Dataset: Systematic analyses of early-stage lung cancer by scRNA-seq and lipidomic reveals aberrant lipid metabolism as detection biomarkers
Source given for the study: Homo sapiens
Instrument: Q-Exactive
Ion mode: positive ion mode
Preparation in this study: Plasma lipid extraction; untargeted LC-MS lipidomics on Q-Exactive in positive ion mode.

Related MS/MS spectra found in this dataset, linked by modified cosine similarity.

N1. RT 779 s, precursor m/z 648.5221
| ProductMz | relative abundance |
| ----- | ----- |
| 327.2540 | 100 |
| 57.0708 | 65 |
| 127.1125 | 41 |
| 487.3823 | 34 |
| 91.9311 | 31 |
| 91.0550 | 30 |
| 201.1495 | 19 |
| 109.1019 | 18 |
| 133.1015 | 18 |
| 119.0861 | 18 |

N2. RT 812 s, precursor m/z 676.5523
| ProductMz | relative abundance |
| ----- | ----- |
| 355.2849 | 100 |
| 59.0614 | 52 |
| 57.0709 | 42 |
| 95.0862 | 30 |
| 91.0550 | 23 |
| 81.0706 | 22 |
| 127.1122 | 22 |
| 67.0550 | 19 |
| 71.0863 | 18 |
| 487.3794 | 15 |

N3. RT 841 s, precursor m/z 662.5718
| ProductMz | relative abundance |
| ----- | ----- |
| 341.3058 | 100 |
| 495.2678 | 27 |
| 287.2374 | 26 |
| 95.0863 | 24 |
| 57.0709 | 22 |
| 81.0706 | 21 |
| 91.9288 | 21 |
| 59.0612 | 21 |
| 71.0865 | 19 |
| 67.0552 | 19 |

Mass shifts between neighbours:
N1 to N2: +28.0302, +C2H4
N3 to N2: +13.9805, +O -H2

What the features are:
N2: [M+NH4]+ of TG 38:4, C41H70O6 (rule-based lipid annotation).
N1: Level 3: TG 36:4 | C39H66O6 | [M+NH4]+.
N3: Tentative composition C41H76NO5+.
